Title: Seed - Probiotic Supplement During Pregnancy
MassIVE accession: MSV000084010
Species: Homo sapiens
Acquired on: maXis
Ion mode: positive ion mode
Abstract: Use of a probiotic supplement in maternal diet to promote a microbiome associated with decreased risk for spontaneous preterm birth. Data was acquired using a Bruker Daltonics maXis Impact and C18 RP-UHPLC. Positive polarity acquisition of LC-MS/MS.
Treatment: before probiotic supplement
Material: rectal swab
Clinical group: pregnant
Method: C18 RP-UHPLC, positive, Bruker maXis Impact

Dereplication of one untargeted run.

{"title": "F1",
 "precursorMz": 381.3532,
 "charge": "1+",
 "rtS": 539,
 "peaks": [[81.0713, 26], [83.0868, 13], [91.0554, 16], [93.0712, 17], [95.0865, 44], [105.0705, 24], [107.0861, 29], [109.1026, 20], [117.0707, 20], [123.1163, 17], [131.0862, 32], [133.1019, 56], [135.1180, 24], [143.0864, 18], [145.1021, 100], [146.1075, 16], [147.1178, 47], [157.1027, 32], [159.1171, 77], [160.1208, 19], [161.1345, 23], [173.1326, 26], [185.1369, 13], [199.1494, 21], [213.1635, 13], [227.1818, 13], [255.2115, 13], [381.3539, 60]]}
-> Composition C28H45+; not identified further. Likely class: Steroids and steroid derivatives.
Peak assignments: 81.0713: C6H9+; 83.0868: C6H11+; 91.0554: C7H7+; 93.0712: C7H9+; 95.0865: C7H11+; 105.0705: C8H9+; 107.0861: C8H11+; 109.1026: C8H13+; 117.0707: C9H9+; 123.1163: C9H15+; 131.0862: C10H11+; 133.1019: C10H13+; 135.1180: C10H15+; 143.0864: C11H11+; 145.1021: C11H13+; 147.1178: C11H15+; 157.1027: C12H13+; 159.1171: C12H15+; 173.1326: C13H17+; 199.1494: C15H19+; 213.1635: C16H21+; 227.1818: C17H23+; 255.2115: C19H27+; 381.3539: C28H45+ precursor

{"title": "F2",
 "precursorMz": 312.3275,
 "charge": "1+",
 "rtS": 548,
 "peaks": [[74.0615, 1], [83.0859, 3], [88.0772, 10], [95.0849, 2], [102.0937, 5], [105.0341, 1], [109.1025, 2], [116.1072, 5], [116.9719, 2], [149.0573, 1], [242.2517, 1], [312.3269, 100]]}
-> C20H42NO+; most likely C20H41NO as [M+H]+. No structure assigned. Likely class: Fatty Acyls.
Peak assignments: 74.0615: C3H8NO+; 83.0859: C6H11+; 88.0772: C4H10NO+; 95.0849: C7H11+; 109.1025: C8H13+; 116.1072: C6H14NO+; 312.3269: C20H42NO+ precursor
Candidates for C20H41NO [M+H]+, with the chance of each: Icosanamide, CCCCCCCCCCCCCCCCCCCC(N)=O 50%; 3,7,11,15-tetramethylhexadecanamide, CC(C)CCCC(C)CCCC(C)CCCC(C)CC(N)=O 4%; other 46%

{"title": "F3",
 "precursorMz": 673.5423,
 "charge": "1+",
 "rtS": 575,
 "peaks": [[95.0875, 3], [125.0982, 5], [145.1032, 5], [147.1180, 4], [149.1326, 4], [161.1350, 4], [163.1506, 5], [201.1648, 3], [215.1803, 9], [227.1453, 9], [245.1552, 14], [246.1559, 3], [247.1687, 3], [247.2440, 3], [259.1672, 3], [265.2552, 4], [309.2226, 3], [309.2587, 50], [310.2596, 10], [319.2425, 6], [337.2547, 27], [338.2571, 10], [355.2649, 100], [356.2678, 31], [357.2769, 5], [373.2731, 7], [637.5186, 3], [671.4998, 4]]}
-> C42H73O6+; most likely C42H72O6 as [M+H]+. No structure assigned. Likely class: Steroids and steroid derivatives.
Peak assignments: 149.1326: C11H17+; 215.1803: C16H23+; 227.1453: C16H19O+; 245.1552: C16H21O2+; 309.2587: C23H33+; 319.2425: C24H31+; 337.2547: C24H33O+; 355.2649: C24H35O2+; 357.2769: C24H37O2+; 373.2731: C24H37O3+
Candidates for C42H72O6 [M+H]+, with the chance of each: CCCCCCC(O)CCCCCCCCCCC(=O)OC1CCC2(C)C(CCC3C2CC(=O)C2(C)C(C(C)CCC(=O)O)CCC32)C1 (in silico) 9%; CCCCCCCCC=CCCCCCCCC(=O)OC1CCC2(C)C(C1)CC(O)C1C2CC(O)C2(C)C(C(C)CCC(=O)O)CCC12 7%; other 84%

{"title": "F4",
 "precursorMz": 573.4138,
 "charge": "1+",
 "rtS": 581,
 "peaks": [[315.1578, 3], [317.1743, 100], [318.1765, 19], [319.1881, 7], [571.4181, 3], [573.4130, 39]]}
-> C33H58NaO6+; most likely C33H58O6 as [M+Na]+. No structure assigned.
Peak assignments: 317.1743: C17H26NaO4+; 319.1881: C17H28NaO4+; 573.4130: C33H58NaO6+ precursor

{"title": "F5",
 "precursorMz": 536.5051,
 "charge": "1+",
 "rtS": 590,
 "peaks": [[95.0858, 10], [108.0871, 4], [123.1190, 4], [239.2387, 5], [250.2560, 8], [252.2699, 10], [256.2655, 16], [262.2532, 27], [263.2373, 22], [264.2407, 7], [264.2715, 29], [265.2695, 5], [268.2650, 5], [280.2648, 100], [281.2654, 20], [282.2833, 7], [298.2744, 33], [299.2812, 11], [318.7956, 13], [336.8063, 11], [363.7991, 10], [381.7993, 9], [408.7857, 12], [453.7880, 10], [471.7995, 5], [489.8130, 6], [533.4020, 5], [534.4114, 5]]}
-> C34H66NO3+; most likely C34H65NO3 as [M+H]+. No structure assigned.
Peak assignments: 95.0858: C7H11+; 239.2387: C16H31O+; 250.2560: C17H32N+; 252.2699: C17H34N+; 256.2655: C16H34NO+; 262.2532: C18H32N+; 263.2373: C18H31O+; 264.2715: C18H34N+; 268.2650: C17H34NO+; 280.2648: C18H34NO+; 298.2744: C18H36NO2+

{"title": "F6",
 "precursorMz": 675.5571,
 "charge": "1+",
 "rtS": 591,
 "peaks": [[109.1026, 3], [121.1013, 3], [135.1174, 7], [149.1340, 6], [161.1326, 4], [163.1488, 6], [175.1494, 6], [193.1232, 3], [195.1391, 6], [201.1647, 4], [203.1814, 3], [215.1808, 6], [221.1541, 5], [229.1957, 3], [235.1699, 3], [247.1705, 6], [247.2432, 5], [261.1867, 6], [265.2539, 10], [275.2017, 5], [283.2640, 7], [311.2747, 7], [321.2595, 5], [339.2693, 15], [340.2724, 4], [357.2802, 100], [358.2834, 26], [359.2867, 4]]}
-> Composition C42H75O6+; not identified further. Likely class: Steroids and steroid derivatives.
Peak assignments: 135.1174: C10H15+; 149.1340: C11H17+; 163.1488: C12H19+; 175.1494: C13H19+; 195.1391: C12H19O2+; 201.1647: C15H21+; 215.1808: C16H23+; 221.1541: C14H21O2+; 247.1705: C16H23O2+; 247.2432: C18H31+; 261.1867: C17H25O2+; 265.2539: C18H33O+; 275.2017: C18H27O2+; 283.2640: C18H35O2+; 311.2747: C23H35+; 321.2595: C24H33+; 339.2693: C24H35O+; 357.2802: C24H37O2+

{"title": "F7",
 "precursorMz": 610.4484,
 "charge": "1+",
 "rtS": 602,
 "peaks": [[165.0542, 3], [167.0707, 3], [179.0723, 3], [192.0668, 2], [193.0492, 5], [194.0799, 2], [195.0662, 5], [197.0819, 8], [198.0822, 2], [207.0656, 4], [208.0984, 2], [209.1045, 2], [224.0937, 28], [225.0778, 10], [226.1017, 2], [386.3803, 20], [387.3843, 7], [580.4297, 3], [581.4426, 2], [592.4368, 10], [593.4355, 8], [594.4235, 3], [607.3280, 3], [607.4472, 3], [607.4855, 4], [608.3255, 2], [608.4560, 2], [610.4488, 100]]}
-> The ion is best explained as C38H60NO5+.
Peak assignments: 165.0542: C9H9O3+; 167.0707: C9H11O3+; 179.0723: C10H11O3+; 192.0668: C10H10NO3+; 193.0492: C10H9O4+; 194.0799: C10H12NO3+; 195.0662: C10H11O4+; 197.0819: C10H13O4+; 207.0656: C11H11O4+; 208.0984: C11H14NO3+; 224.0937: C11H14NO4+; 225.0778: C11H13O5+; 386.3803: C27H48N+; 592.4368: C38H58NO4+ (H2O lost); 610.4488: C38H60NO5+ precursor

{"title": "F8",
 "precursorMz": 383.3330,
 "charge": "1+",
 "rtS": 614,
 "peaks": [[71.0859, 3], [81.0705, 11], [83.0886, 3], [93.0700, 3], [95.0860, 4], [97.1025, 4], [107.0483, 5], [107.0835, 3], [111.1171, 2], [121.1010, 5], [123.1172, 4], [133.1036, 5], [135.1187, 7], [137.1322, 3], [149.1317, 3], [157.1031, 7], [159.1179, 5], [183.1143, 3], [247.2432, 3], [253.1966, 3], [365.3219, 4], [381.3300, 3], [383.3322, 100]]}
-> Composition C27H43O+; not identified further. Likely class: Steroids and steroid derivatives.
Peak assignments: 71.0859: C5H11+; 81.0705: C6H9+; 93.0700: C7H9+; 95.0860: C7H11+; 97.1025: C7H13+; 107.0483: C7H7O+; 111.1171: C8H15+; 121.1010: C9H13+; 123.1172: C9H15+; 135.1187: C10H15+; 137.1322: C10H17+; 149.1317: C11H17+; 157.1031: C12H13+; 159.1179: C12H15+; 247.2432: C18H31+; 253.1966: C19H25+; 365.3219: C27H41+ (H2O lost)
Candidates, with the chance of each: CC(C)CCCC(C)C1CCC2C3=CC=C4CC(=O)CCC4(C)C3CCC21C as [M+H]+ 30%; 3,5-cholestadien-7-one, CC(C)CCCC(C)C1CCC2C3C(=O)C=C4C=CCCC4(C)C3CCC12C as [M+H]+ 9%; CC(C)C(=O)CCC(C)C1CCC2C3CC=C4C=CCCC4(C)C3CCC12C as [M+H]+ 5%; alfacalcidol, C=C1C(=CC=C2CCCC3(C)C2CCC3C(C)CCCC(C)C)CC(O)CC1O as [M+H-H2O]+ 3%; other 53%

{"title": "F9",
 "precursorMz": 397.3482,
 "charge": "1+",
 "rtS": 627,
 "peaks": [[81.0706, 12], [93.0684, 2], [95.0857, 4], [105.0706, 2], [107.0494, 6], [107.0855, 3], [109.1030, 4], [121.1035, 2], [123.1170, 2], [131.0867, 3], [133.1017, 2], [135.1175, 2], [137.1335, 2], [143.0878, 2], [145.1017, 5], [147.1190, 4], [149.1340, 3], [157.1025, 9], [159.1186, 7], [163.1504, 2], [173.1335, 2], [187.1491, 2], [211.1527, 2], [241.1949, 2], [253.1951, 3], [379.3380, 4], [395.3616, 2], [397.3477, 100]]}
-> Composition C28H45O+; not identified further.
Peak assignments: 81.0706: C6H9+; 95.0857: C7H11+; 105.0706: C8H9+; 107.0494: C7H7O+; 107.0855: C8H11+; 109.1030: C8H13+; 123.1170: C9H15+; 131.0867: C10H11+; 133.1017: C10H13+; 135.1175: C10H15+; 137.1335: C10H17+; 145.1017: C11H13+; 149.1340: C11H17+; 157.1025: C12H13+; 159.1186: C12H15+; 173.1335: C13H17+; 187.1491: C14H19+; 241.1949: C18H25+; 253.1951: C19H25+; 379.3380: C28H43+ (H2O lost); 397.3477: C28H45O+ precursor
Candidates for C28H44O [M+H]+, with the chance of each: campesta-3,5-dien-7-one, CC(C)C(C)CCC(C)C1CCC2C3C(=O)C=C4C=CCCC4(C)C3CCC12C 10%; other 90%

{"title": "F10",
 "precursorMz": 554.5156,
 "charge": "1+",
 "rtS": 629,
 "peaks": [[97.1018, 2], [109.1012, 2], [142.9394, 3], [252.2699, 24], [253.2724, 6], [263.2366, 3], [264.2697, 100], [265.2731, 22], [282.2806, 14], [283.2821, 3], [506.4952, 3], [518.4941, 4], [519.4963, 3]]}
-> C34H68NO4+; most likely C34H67NO4 as [M+H]+. No structure assigned.
Peak assignments: 252.2699: C17H34N+; 264.2697: C18H34N+; 282.2806: C18H36NO+; 518.4941: C34H64NO2+ (2 H2O lost)

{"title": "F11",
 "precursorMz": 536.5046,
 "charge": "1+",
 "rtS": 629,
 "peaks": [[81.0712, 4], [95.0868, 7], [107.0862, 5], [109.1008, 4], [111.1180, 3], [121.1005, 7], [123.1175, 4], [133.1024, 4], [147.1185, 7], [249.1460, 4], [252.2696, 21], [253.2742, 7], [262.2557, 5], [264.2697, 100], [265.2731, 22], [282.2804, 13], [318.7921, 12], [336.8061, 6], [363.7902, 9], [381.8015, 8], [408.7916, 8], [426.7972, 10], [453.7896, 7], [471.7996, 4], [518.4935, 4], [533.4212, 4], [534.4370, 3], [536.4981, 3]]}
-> Fragments are those of a ceramide. Mass fits Cer 18:1;O2/16:1, C34H65NO3, as [M+H]+.
Peak assignments: 95.0868: C7H11+; 107.0862: C8H11+; 109.1008: C8H13+; 121.1005: C9H13+; 123.1175: C9H15+; 147.1185: C11H15+; 252.2696: C17H34N+; 262.2557: C18H32N+; 264.2697: C18H34N+; 282.2804: C18H36NO+

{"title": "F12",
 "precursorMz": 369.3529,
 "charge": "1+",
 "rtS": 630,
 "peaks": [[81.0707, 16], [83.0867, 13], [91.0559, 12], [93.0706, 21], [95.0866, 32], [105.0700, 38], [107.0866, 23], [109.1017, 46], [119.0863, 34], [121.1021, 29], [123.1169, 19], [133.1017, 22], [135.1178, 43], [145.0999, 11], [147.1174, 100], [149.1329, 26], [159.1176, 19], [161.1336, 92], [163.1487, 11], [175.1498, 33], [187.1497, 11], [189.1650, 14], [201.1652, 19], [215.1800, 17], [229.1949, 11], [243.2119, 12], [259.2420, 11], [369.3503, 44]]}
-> Composition C27H45+; not identified further. Likely class: Steroids and steroid derivatives.
Peak assignments: 81.0707: C6H9+; 83.0867: C6H11+; 91.0559: C7H7+; 93.0706: C7H9+; 95.0866: C7H11+; 105.0700: C8H9+; 107.0866: C8H11+; 109.1017: C8H13+; 119.0863: C9H11+; 121.1021: C9H13+; 123.1169: C9H15+; 133.1017: C10H13+; 135.1178: C10H15+; 147.1174: C11H15+; 149.1329: C11H17+; 159.1176: C12H15+; 161.1336: C12H17+; 163.1487: C12H19+; 175.1498: C13H19+; 187.1497: C14H19+; 189.1650: C14H21+; 201.1652: C15H21+; 215.1800: C16H23+; 229.1949: C17H25+; 243.2119: C18H27+; 259.2420: C19H31+; 369.3503: C27H45+ precursor

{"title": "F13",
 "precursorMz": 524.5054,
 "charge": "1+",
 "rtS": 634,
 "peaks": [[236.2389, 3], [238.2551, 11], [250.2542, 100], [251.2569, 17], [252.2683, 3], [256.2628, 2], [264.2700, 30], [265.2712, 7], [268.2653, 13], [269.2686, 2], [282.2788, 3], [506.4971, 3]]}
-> C33H66NO3+; most likely C33H65NO3 as [M+H]+. No structure assigned. Likely class: Sphingolipids.
Peak assignments: 238.2551: C16H32N+; 250.2542: C17H32N+; 264.2700: C18H34N+; 268.2653: C17H34NO+

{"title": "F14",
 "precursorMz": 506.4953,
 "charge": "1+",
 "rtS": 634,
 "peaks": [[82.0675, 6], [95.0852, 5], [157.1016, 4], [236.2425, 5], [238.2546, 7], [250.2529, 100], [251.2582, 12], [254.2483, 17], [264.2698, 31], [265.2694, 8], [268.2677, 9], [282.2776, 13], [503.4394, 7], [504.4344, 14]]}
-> [M+H-H2O]+ of Cer 33:1;O2, C33H65NO3 (rule-based lipid annotation).
Peak assignments: 95.0852: C7H11+; 157.1016: C12H13+; 238.2546: C16H32N+; 250.2529: C17H32N+; 254.2483: C16H32NO+; 264.2698: C18H34N+; 282.2776: C18H36NO+

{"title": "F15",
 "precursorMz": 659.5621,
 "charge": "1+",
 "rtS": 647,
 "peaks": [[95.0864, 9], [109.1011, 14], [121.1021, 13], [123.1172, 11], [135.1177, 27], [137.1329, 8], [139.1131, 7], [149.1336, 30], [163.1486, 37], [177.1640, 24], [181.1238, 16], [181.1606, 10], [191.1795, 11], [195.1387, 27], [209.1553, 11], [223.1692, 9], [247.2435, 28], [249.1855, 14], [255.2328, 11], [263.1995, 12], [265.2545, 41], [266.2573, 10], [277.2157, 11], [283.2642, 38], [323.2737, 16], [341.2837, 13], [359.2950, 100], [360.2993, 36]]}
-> C42H75O5+; most likely C42H74O5 as [M+H]+. No structure assigned. Likely class: Steroids and steroid derivatives.
Peak assignments: 95.0864: C7H11+; 109.1011: C8H13+; 121.1021: C9H13+; 123.1172: C9H15+; 135.1177: C10H15+; 137.1329: C10H17+; 139.1131: C9H15O+; 149.1336: C11H17+; 163.1486: C12H19+; 177.1640: C13H21+; 181.1238: C11H17O2+; 181.1606: C12H21O+; 191.1795: C14H23+; 195.1387: C12H19O2+; 209.1553: C13H21O2+; 223.1692: C14H23O2+; 247.2435: C18H31+; 249.1855: C16H25O2+; 255.2328: C16H31O2+; 263.1995: C17H27O2+; 265.2545: C18H33O+; 277.2157: C18H29O2+; 283.2642: C18H35O2+; 323.2737: C24H35+; 341.2837: C24H37O+; 359.2950: C24H39O2+

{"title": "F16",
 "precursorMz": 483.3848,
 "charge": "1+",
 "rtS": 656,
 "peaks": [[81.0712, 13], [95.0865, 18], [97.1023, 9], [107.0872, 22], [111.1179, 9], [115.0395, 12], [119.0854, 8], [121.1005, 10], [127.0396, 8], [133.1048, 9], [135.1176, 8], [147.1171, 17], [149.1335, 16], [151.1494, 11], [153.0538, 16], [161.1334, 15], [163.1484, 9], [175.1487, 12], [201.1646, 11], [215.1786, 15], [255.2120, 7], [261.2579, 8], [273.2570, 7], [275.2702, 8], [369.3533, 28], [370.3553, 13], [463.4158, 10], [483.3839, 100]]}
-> Composition C32H51O3+; not identified further.
Peak assignments: 81.0712: C6H9+; 95.0865: C7H11+; 97.1023: C7H13+; 107.0872: C8H11+; 111.1179: C8H15+; 115.0395: C5H7O3+; 119.0854: C9H11+; 121.1005: C9H13+; 127.0396: C6H7O3+; 135.1176: C10H15+; 147.1171: C11H15+; 149.1335: C11H17+; 151.1494: C11H19+; 153.0538: C8H9O3+; 161.1334: C12H17+; 163.1484: C12H19+; 175.1487: C13H19+; 201.1646: C15H21+; 215.1786: C16H23+; 255.2120: C19H27+; 261.2579: C19H33+; 273.2570: C20H33+; 369.3533: C27H45+; 483.3839: C32H51O3+ precursor

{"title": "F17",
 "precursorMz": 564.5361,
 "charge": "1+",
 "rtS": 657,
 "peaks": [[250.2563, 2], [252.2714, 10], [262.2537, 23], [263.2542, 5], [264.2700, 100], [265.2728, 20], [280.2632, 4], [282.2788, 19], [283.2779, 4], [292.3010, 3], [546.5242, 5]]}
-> Level 3: Cer 18:1;O2/18:1 | C36H69NO3 | [M+H]+. Double-bond positions are not determined.
Peak assignments: 252.2714: C17H34N+; 262.2537: C18H32N+; 264.2700: C18H34N+; 280.2632: C18H34NO+; 282.2788: C18H36NO+; 546.5242: C36H68NO2+ (H2O lost)

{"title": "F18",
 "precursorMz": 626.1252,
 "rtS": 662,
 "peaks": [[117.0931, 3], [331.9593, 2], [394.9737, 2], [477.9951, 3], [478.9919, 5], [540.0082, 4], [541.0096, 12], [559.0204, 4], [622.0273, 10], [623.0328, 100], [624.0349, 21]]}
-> Not annotated.

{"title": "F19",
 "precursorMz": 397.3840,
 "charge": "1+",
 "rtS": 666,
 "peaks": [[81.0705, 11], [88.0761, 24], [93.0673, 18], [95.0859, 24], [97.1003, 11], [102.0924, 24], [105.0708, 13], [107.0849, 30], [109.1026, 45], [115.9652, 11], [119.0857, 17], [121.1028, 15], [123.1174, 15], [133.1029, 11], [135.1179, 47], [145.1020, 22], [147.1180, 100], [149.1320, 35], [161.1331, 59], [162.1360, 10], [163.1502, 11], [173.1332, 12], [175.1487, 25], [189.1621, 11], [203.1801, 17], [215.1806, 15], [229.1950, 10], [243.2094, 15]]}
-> Composition C29H49+; not identified further. Likely class: Steroids and steroid derivatives.
Peak assignments: 81.0705: C6H9+; 95.0859: C7H11+; 97.1003: C7H13+; 105.0708: C8H9+; 107.0849: C8H11+; 109.1026: C8H13+; 119.0857: C9H11+; 121.1028: C9H13+; 123.1174: C9H15+; 133.1029: C10H13+; 135.1179: C10H15+; 145.1020: C11H13+; 147.1180: C11H15+; 149.1320: C11H17+; 161.1331: C12H17+; 173.1332: C13H17+; 175.1487: C13H19+; 203.1801: C15H23+; 215.1806: C16H23+; 229.1950: C17H25+; 243.2094: C18H27+
Candidates for C29H52O2 [M+H-2H2O]+, with the chance of each: CCC(CCC(C)C1CCC2C3CCC4CC(O)CCC4(C)C3CC(O)C12C)C(C)C 6%; Stigmastane-3,6-diol, CCC(CCC(C)C1CCC2C3CC(O)C4CC(O)CCC4(C)C3CCC12C)C(C)C 5%; other 89%

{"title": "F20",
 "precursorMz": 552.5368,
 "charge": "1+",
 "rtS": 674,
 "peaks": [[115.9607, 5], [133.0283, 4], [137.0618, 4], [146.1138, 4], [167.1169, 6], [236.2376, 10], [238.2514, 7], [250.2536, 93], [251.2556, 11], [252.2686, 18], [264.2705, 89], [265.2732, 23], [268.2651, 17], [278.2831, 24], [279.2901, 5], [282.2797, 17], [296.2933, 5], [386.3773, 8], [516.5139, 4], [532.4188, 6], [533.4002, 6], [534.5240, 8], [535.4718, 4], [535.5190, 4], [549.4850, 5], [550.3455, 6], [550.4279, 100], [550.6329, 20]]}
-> Fragments are those of a ceramide. Mass fits Cer 35:1;O2, C35H69NO3, as [M+H]+. Sum composition; the individual chains are not resolved.
Peak assignments: 236.2376: C16H30N+; 238.2514: C16H32N+; 250.2536: C17H32N+; 252.2686: C17H34N+; 264.2705: C18H34N+; 268.2651: C17H34NO+; 278.2831: C19H36N+; 282.2797: C18H36NO+; 296.2933: C19H38NO+; 534.5240: C35H68NO2+ (H2O lost)
